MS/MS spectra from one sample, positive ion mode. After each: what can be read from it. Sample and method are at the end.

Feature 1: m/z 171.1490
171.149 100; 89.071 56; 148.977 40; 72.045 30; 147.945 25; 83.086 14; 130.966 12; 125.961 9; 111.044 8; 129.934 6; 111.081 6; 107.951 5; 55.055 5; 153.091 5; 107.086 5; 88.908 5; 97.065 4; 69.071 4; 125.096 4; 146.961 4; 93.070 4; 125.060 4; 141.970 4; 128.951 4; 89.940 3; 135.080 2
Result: C9H19N2O+; most likely C9H18N2O as [M+H]+. No structure assigned. (p = 0.92). RT 15 s.
Ranked candidates for C9H18N2O [M+H]+: 3-Cyclohexyl-1,1-dimethylurea, CN(C)C(=O)NC1CCCCC1, p=26%; something else, p=74%
Peak assignments: 55.055 = C4H7+; 69.071 = C5H9+; 72.045 = C3H6NO+ (C6H13N lost); 83.086 = C6H11+ (C3H8N2O lost); 89.071 = C3H9N2O+ (C6H10 lost); 93.070 = C7H9+ (C2H10N2O lost); 97.065 = C6H9O+ (C3H10N2 lost); 107.086 = C8H11+ (CH8N2O lost); 111.081 = C7H11O+ (C2H8N2 lost); 125.096 = C8H13O+ (CH6N2 lost); 171.149 = C9H19N2O+ precursor

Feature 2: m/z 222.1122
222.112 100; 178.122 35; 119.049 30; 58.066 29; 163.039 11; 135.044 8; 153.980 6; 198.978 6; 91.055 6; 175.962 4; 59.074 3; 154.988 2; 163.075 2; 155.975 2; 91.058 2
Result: Composition C12H16NO3+; not identified further. (p = 1.00). RT 19 s.
Ranked candidates for C12H16NO3 [M]+: C[N+](C)(C)CC(=O)c1ccc(C(=O)O)cc1 (in silico), p=9%; C[N+](C)(C)C(C(=O)O)C(=O)c1ccccc1 (in silico), p=7%; something else, p=84%
Peak assignments: 58.066 = C3H8N+; 91.055 = C7H7+; 119.049 = C8H7O+; 135.044 = C8H7O2+ (C4H9NO lost); 163.039 = C9H7O3+ (C3H9N lost); 163.075 = C10H11O2+ (C2H5NO lost); 178.122 = C11H16NO+ (CO2 lost); 222.112 = C12H16NO3+ precursor

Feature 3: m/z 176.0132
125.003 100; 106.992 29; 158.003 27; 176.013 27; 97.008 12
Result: Not annotated. RT 29 s.

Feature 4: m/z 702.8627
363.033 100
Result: No confident match or formula. RT 36 s.

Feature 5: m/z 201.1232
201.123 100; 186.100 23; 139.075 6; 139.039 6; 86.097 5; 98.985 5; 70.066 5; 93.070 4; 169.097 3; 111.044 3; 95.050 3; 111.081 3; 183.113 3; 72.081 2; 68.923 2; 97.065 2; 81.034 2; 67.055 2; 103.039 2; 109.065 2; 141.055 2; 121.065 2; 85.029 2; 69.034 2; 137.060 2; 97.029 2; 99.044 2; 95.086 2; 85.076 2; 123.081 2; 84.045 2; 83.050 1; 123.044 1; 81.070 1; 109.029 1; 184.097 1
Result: Composition C9H17N2O3+; not identified further. (p = 0.97). RT 39 s.
Peak assignments: 67.055 = C5H7+; 69.034 = C4H5O+; 70.066 = C4H8N+; 72.081 = C4H10N+; 81.034 = C5H5O+; 81.070 = C6H9+; 83.050 = C5H7O+; 84.045 = C4H6NO+; 85.029 = C4H5O2+; 85.076 = C4H9N2+; 86.097 = C5H12N+; 93.070 = C7H9+; 95.050 = C6H7O+; 95.086 = C7H11+; 97.029 = C5H5O2+; 97.065 = C6H9O+; 99.044 = C5H7O2+; 103.039 = C4H7O3+ (C5H10N2 lost); 109.029 = C6H5O2+ (C3H12N2O lost); 109.065 = C7H9O+ (C2H8N2O2 lost); 111.044 = C6H7O2+ (C3H10N2O lost); 111.081 = C7H11O+ (C2H6N2O2 lost); 121.065 = C8H9O+ (CH8N2O2 lost); 123.044 = C7H7O2+ (C2H10N2O lost); 123.081 = C8H11O+ (CH6N2O2 lost); 137.060 = C8H9O2+ (CH8N2O lost); 139.075 = C8H11O2+ (CH6N2O lost); 141.055 = C7H9O3+ (C2H8N2 lost); 169.097 = C8H13N2O2+ (CH4O lost); 183.113 = C9H15N2O2+ (H2O lost); 184.097 = C9H14NO3+ (NH3 lost); 201.123 = C9H17N2O3+ precursor

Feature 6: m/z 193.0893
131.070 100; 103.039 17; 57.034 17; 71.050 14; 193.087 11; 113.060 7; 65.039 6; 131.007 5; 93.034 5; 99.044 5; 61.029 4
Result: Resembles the [M+H]+ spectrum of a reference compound (C[S+](C)CCC(O)CC(=O)[O-], m/z 179.0736); the precursor differs by +CH2. 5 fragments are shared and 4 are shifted. So [M+H]+ of C8H16O3S. The scaffold is a hypothesis. RT 39 s.
Peak assignments: 57.034 = C3H5O+; 61.029 = C2H5O2+; 71.050 = C4H7O+; 99.044 = C5H7O2+ (C3H10OS lost); 103.039 = C4H7O3+ (C4H10S lost); 113.060 = C6H9O2+ (C2H8OS lost); 131.070 = C6H11O3+ (C2H6S lost)

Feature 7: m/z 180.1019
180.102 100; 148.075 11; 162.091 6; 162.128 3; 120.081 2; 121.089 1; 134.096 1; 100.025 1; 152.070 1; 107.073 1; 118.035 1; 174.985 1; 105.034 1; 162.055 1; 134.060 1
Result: C10H14NO2+; most likely C10H13NO2 as [M+H]+. No structure assigned. (p = 0.96). RT 41 s.
Peak assignments: 105.034 = C7H5O+ (C3H9NO lost); 120.081 = C8H10N+ (C2H4O2 lost); 121.089 = C8H11N+•; 134.060 = C8H8NO+ (C2H6O lost); 134.096 = C9H12N+ (CH2O2 lost); 148.075 = C9H10NO+ (CH4O lost); 152.070 = C8H10NO2+ (C2H4 lost); 162.091 = C10H12NO+ (H2O lost); 180.102 = C10H14NO2+ precursor

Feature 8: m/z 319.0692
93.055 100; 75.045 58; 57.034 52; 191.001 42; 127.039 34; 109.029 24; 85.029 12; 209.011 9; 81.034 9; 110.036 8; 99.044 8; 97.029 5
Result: C9H19O10S+; most likely C9H18O10S as [M+H]+. No structure assigned. Likely class: Glycerolipids. (p = 0.98). RT 43 s.
Ranked candidates for C9H18O10S [M+H]+: O=S(=O)(O)CC1OC(OCC(O)CO)C(O)C(O)C1O, p=48%; O=S(=O)(O)CC1OC(OC(CO)CO)C(O)C(O)C1O, p=12%; something else, p=40%
Peak assignments: 57.034 = C3H5O+; 75.045 = C3H7O2+; 81.034 = C5H5O+; 85.029 = C4H5O2+; 93.055 = C3H9O3+; 97.029 = C5H5O2+; 99.044 = C5H7O2+; 109.029 = C6H5O2+; 127.039 = C6H7O3+; 191.001 = C6H7O5S+; 209.011 = C6H9O6S+

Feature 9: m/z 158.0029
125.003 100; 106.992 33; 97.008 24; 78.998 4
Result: Not annotated. RT 48 s.

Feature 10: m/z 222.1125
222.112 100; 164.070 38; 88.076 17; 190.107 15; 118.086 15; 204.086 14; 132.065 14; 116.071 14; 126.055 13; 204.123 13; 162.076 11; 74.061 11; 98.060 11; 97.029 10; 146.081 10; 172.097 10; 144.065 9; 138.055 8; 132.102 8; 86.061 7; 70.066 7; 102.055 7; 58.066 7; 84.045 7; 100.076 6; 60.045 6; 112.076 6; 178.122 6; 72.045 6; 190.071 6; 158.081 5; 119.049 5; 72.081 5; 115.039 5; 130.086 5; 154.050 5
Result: Composition C12H16NO3+; not identified further. (p = 0.94). RT 51 s.
Ranked candidates for C12H17NO4 [M+H-H2O]+: CC(CO)NC(Cc1ccc(O)cc1)C(=O)O, p=29%; something else, p=71%
Peak assignments: 58.066 = C3H8N+; 60.045 = C2H6NO+; 70.066 = C4H8N+; 72.045 = C3H6NO+; 72.081 = C4H10N+; 74.061 = C3H8NO+; 84.045 = C4H6NO+; 86.061 = C4H8NO+; 88.076 = C4H10NO+; 97.029 = C5H5O2+; 98.060 = C5H8NO+; 100.076 = C5H10NO+; 102.055 = C4H8NO2+; 112.076 = C6H10NO+; 115.039 = C5H7O3+; 116.071 = C5H10NO2+; 118.086 = C5H12NO2+; 119.049 = C8H7O+; 126.055 = C6H8NO2+ (C6H8O lost); 130.086 = C6H12NO2+ (C6H4O lost); 132.065 = C5H10NO3+ (C7H6 lost); 138.055 = C7H8NO2+ (C5H8O lost); 144.065 = C6H10NO3+ (C6H6 lost); 146.081 = C6H12NO3+ (C6H4 lost); 154.050 = C7H8NO3+ (C5H8 lost); 158.081 = C7H12NO3+ (C5H4 lost); 164.070 = C9H10NO2+ (C3H6O lost); 172.097 = C8H14NO3+ (C4H2 lost); 178.122 = C11H16NO+ (CO2 lost); 222.112 = C12H16NO3+ precursor

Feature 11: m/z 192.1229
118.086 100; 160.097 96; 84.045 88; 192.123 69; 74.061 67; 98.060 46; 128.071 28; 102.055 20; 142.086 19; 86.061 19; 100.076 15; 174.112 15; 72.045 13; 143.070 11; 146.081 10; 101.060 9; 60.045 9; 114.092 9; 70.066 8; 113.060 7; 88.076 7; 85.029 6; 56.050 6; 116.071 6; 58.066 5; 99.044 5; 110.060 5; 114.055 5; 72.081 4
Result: C8H18NO4+; most likely C8H17NO4 as [M+H]+. No structure assigned. (p = 0.90). RT 52 s.
Peak assignments: 56.050 = C3H6N+; 58.066 = C3H8N+; 60.045 = C2H6NO+; 70.066 = C4H8N+; 72.045 = C3H6NO+; 72.081 = C4H10N+; 74.061 = C3H8NO+; 84.045 = C4H6NO+; 85.029 = C4H5O2+; 86.061 = C4H8NO+; 88.076 = C4H10NO+; 98.060 = C5H8NO+ (C3H10O3 lost); 99.044 = C5H7O2+ (C3H11NO2 lost); 100.076 = C5H10NO+ (C3H8O3 lost); 101.060 = C5H9O2+ (C3H9NO2 lost); 102.055 = C4H8NO2+ (C4H10O2 lost); 110.060 = C6H8NO+ (C2H10O3 lost); 113.060 = C6H9O2+ (C2H9NO2 lost); 114.055 = C5H8NO2+ (C3H10O2 lost); 114.092 = C6H12NO+ (C2H6O3 lost); 116.071 = C5H10NO2+ (C3H8O2 lost); 118.086 = C5H12NO2+ (C3H6O2 lost); 128.071 = C6H10NO2+ (C2H8O2 lost); 142.086 = C7H12NO2+ (CH6O2 lost); 143.070 = C7H11O3+ (CH7NO lost); 146.081 = C6H12NO3+ (C2H6O lost); 160.097 = C7H14NO3+ (CH4O lost); 174.112 = C8H16NO3+ (H2O lost); 192.123 = C8H18NO4+ precursor

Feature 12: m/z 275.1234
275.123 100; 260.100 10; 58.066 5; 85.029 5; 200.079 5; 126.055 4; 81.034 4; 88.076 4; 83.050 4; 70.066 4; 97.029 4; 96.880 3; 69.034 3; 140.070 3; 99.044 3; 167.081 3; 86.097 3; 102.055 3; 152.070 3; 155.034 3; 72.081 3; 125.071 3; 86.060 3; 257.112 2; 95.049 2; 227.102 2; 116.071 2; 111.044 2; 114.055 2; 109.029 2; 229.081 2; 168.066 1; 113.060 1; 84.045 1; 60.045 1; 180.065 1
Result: Composition C11H19N2O6+; not identified further. (p = 0.90). RT 52 s.
Peak assignments: 58.066 = C3H8N+; 60.045 = C2H6NO+; 69.034 = C4H5O+; 70.066 = C4H8N+; 72.081 = C4H10N+; 81.034 = C5H5O+; 83.050 = C5H7O+; 84.045 = C4H6NO+; 85.029 = C4H5O2+; 86.060 = C4H8NO+; 86.097 = C5H12N+; 88.076 = C4H10NO+; 95.049 = C6H7O+; 97.029 = C5H5O2+; 99.044 = C5H7O2+; 102.055 = C4H8NO2+; 109.029 = C6H5O2+; 111.044 = C6H7O2+; 113.060 = C6H9O2+; 114.055 = C5H8NO2+; 116.071 = C5H10NO2+; 125.071 = C6H9N2O+; 126.055 = C6H8NO2+; 140.070 = C7H10NO2+; 152.070 = C8H10NO2+; 155.034 = C7H7O4+; 167.081 = C8H11N2O2+; 168.066 = C8H10NO3+; 180.065 = C9H10NO3+ (C2H9NO3 lost); 200.079 = C8H12N2O4+•; 260.100 = C10H16N2O6+•; 275.123 = C11H19N2O6+ precursor

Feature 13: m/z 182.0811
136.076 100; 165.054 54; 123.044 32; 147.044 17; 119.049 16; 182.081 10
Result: C9H11NO3, seen as [M+H]+. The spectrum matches Tyrosine, NC(Cc1ccc(O)cc1)C(=O)O (MSI level 2). Compound class: Carboxylic acids and derivatives. RT 52 s.
Peak assignments: 119.049 = C8H7O+ (CH5NO2 lost); 123.044 = C7H7O2+ (C2H5NO lost); 136.076 = C8H10NO+ (CH2O2 lost); 147.044 = C9H7O2+ (H2O + NH3 lost); 165.054 = C9H9O3+ (NH3 lost); 182.081 = C9H12NO3+ precursor

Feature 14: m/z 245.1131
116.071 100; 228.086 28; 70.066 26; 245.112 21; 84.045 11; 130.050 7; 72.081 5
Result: Composition C10H17N2O5+; not identified further. Likely class: Carboxylic acids and derivatives. (p = 1.00). RT 53 s.
Peak assignments: 70.066 = C4H8N+; 72.081 = C4H10N+; 84.045 = C4H6NO+; 116.071 = C5H10NO2+; 130.050 = C5H8NO3+; 228.086 = C10H14NO5+ (NH3 lost); 245.112 = C10H17N2O5+ precursor

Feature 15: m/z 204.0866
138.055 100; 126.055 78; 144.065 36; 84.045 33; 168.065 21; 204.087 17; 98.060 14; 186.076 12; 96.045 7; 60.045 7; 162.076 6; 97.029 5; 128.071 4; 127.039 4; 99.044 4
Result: Composition C8H14NO5+; not identified further. May be an in-source fragment. (p = 1.00). RT 54 s.
Peak assignments: 60.045 = C2H6NO+; 84.045 = C4H6NO+; 96.045 = C5H6NO+; 97.029 = C5H5O2+; 98.060 = C5H8NO+; 99.044 = C5H7O2+; 126.055 = C6H8NO2+ (C2H6O3 lost); 127.039 = C6H7O3+ (C2H7NO2 lost); 128.071 = C6H10NO2+ (C2H4O3 lost); 138.055 = C7H8NO2+ (CH6O3 lost); 144.065 = C6H10NO3+ (C2H4O2 lost); 162.076 = C6H12NO4+ (C2H2O lost); 168.065 = C8H10NO3+ (2 H2O lost); 186.076 = C8H12NO4+ (H2O lost); 204.087 = C8H14NO5+ precursor

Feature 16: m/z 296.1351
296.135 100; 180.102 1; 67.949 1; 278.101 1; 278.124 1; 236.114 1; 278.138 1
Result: No confident match or formula. RT 59 s.

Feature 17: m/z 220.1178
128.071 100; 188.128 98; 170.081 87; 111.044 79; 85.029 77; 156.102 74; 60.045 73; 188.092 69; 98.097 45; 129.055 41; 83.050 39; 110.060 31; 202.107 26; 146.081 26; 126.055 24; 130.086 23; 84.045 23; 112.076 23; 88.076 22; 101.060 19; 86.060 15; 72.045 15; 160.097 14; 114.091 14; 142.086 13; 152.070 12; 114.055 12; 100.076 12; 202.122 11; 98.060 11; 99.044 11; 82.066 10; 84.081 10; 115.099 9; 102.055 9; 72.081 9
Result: C9H18NO5+; most likely C9H17NO5 as [M+H]+. No structure assigned. Likely class: Organooxygen compounds. (p = 0.97). RT 62 s.
Peak assignments: 60.045 = C2H6NO+; 72.045 = C3H6NO+; 72.081 = C4H10N+; 82.066 = C5H8N+; 83.050 = C5H7O+; 84.045 = C4H6NO+; 84.081 = C5H10N+; 85.029 = C4H5O2+; 86.060 = C4H8NO+; 88.076 = C4H10NO+; 98.060 = C5H8NO+; 98.097 = C6H12N+; 99.044 = C5H7O2+; 100.076 = C5H10NO+; 101.060 = C5H9O2+; 102.055 = C4H8NO2+; 110.060 = C6H8NO+; 111.044 = C6H7O2+; 112.076 = C6H10NO+; 114.055 = C5H8NO2+; 114.091 = C6H12NO+; 126.055 = C6H8NO2+ (C3H10O3 lost); 128.071 = C6H10NO2+ (C3H8O3 lost); 129.055 = C6H9O3+ (C3H9NO2 lost); 130.086 = C6H12NO2+ (C3H6O3 lost); 142.086 = C7H12NO2+ (C2H6O3 lost); 146.081 = C6H12NO3+ (C3H6O2 lost); 152.070 = C8H10NO2+ (CH8O3 lost); 156.102 = C8H14NO2+ (CH2O2 + H2O lost); 160.097 = C7H14NO3+ (C2H4O2 lost); 170.081 = C8H12NO3+ (CH6O2 lost); 188.092 = C8H14NO4+ (CH4O lost); 202.107 = C9H16NO4+ (H2O lost)

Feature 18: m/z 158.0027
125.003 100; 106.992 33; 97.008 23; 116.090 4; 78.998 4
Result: No annotation. RT 63 s.

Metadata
Source given for the study: environmental samples
Instrument: QExactive+
Treatment: DOM plus high algal extract (45 ug)
Material: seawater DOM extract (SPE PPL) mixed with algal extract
Data set: DOM LCMS Interlab Ring Trial - Lab 9
